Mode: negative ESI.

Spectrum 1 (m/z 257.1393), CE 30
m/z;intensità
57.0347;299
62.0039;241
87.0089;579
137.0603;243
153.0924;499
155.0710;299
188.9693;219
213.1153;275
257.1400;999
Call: Ion formula C13H21O5-; adduct and structure open. Eluted at 405 s.
Peak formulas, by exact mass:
  257.1400 precursor
  155.0710 C8H11O3-
  153.0924 C9H13O2-
  137.0603 C8H9O2-
  87.0089 C3H3O3-
  57.0347 C3H5O-

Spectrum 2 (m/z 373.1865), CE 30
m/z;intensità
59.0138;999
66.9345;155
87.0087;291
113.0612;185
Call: Ion formula C18H29O8-; adduct and structure open. Eluted at 405 s.
Peak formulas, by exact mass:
  113.0612 C6H9O2-
  87.0087 C3H3O3-
  59.0138 C2H3O2-

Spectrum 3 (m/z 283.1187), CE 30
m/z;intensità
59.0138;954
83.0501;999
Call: Ion formula C14H19O6-; adduct and structure open. Eluted at 405 s.
Peak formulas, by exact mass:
  83.0501 C5H7O-
  59.0138 C2H3O2-

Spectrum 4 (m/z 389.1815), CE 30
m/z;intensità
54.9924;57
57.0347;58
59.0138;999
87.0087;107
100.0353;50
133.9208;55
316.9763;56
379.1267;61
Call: Ion formula C18H29O9-; adduct and structure open. Eluted at 403 s.
Peak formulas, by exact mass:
  87.0087 C3H3O3-
  59.0138 C2H3O2-
  57.0347 C3H5O-

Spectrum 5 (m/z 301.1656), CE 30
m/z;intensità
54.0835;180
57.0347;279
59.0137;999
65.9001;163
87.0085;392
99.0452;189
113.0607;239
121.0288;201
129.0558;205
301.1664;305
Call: Ion formula C15H25O6-; adduct and structure open. Eluted at 405 s.
Peak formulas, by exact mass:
  301.1664 precursor
  129.0558 C6H9O3-
  121.0288 C7H5O2-
  113.0607 C6H9O2-
  99.0452 C5H7O2-
  87.0085 C3H3O3-
  59.0137 C2H3O2-
  57.0347 C3H5O-

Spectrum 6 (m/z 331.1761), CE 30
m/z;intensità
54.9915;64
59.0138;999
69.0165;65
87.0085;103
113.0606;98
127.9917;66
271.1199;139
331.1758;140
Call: Ion formula C16H27O7-; adduct and structure open. Eluted at 404 s.
Peak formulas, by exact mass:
  331.1758 precursor
  113.0606 C6H9O2-
  87.0085 C3H3O3-
  59.0138 C2H3O2-

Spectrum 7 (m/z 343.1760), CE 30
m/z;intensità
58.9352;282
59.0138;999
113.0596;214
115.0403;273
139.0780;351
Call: Ion formula C17H27O7-; adduct and structure open. Eluted at 402 s.
Peak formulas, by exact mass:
  115.0403 C5H7O3-
  59.0138 C2H3O2-

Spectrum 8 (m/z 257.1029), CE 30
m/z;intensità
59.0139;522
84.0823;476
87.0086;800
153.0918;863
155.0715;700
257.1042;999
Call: Ion formula C12H17O6-; adduct and structure open. Eluted at 403 s.
Peak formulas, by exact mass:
  257.1042 precursor
  155.0715 C8H11O3-
  153.0918 C9H13O2-
  87.0086 C3H3O3-
  59.0139 C2H3O2-

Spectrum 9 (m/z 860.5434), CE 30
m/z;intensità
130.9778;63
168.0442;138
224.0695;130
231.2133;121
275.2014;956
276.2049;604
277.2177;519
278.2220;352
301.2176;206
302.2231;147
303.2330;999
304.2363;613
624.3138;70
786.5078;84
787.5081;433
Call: Level 3: PC 18:4_20:4 | C46H76NO8P | [M+CH3COO]-. Eluted at 402 s.
Peak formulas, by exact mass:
  786.5078 C45H73NO8P- (C3H6O2 lost)
  303.2330 C20H31O2-
  301.2176 C20H29O2-
  277.2177 C18H29O2-
  275.2014 C18H27O2-
  224.0695 C7H15NO5P-

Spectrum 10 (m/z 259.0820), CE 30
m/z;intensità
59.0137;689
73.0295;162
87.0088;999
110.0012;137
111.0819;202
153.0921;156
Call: Ion formula C11H15O7-; adduct and structure open. Eluted at 404 s.
Peak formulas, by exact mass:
  153.0921 C9H13O2-
  111.0819 C7H11O-
  87.0088 C3H3O3-
  73.0295 C3H5O2-
  59.0137 C2H3O2-

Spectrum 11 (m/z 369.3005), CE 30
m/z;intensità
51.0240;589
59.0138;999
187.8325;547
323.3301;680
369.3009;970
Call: Ion formula C22H41O4-; adduct and structure open. Eluted at 403 s.
Peak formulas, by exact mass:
  369.3009 precursor
  59.0138 C2H3O2-
  51.0240 C4H3-

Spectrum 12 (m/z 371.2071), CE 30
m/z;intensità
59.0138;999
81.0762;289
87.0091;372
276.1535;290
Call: Ion formula C19H31O7-; adduct and structure open. Eluted at 404 s.
Peak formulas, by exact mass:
  87.0091 C3H3O3-
  59.0138 C2H3O2-

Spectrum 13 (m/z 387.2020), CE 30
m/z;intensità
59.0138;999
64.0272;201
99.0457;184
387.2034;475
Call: Ion formula C19H31O8-; adduct and structure open. Eluted at 404 s.
Peak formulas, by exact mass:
  387.2034 precursor
  99.0457 C5H7O2-
  59.0138 C2H3O2-

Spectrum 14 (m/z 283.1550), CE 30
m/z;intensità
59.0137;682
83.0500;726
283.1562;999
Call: Ion formula C15H23O5-; adduct and structure open. Eluted at 404 s.
Peak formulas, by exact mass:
  283.1562 precursor
  83.0500 C5H7O-
  59.0137 C2H3O2-

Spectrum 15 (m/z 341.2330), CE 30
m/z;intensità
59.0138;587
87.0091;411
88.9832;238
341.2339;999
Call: Ion formula C19H33O5-; adduct and structure open. Eluted at 403 s.
Peak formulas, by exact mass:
  341.2339 precursor
  87.0091 C3H3O3-
  59.0138 C2H3O2-

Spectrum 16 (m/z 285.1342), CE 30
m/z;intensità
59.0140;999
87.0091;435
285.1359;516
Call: Ion formula C14H21O6-; adduct and structure open. Eluted at 404 s.
Peak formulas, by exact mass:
  285.1359 precursor
  87.0091 C3H3O3-
  59.0140 C2H3O2-

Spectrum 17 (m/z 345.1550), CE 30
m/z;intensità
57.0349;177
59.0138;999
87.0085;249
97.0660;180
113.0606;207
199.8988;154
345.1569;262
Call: Ion formula C16H25O8-; adduct and structure open. Eluted at 402 s.
Peak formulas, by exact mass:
  345.1569 precursor
  113.0606 C6H9O2-
  97.0660 C6H9O-
  87.0085 C3H3O3-
  59.0138 C2H3O2-
  57.0349 C3H5O-

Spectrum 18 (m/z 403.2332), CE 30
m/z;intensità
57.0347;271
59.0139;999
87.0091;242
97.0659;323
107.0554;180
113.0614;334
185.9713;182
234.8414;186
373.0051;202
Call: Ion formula C20H35O8-; adduct and structure open. Eluted at 404 s.
Peak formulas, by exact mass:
  113.0614 C6H9O2-
  97.0659 C6H9O-
  87.0091 C3H3O3-
  59.0139 C2H3O2-
  57.0347 C3H5O-

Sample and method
Source: Caenorhabditis elegans
Mass spectrometer: Thermo Orbitrap ID-X Tribrid
Medium: NGM plates with OP50, 51 mM NaCl
Material: whole worms (day 1 adults)
Time: day 1 adult
Genotype: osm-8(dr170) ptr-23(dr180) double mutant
Method: negative mode lipidomics, C18
Run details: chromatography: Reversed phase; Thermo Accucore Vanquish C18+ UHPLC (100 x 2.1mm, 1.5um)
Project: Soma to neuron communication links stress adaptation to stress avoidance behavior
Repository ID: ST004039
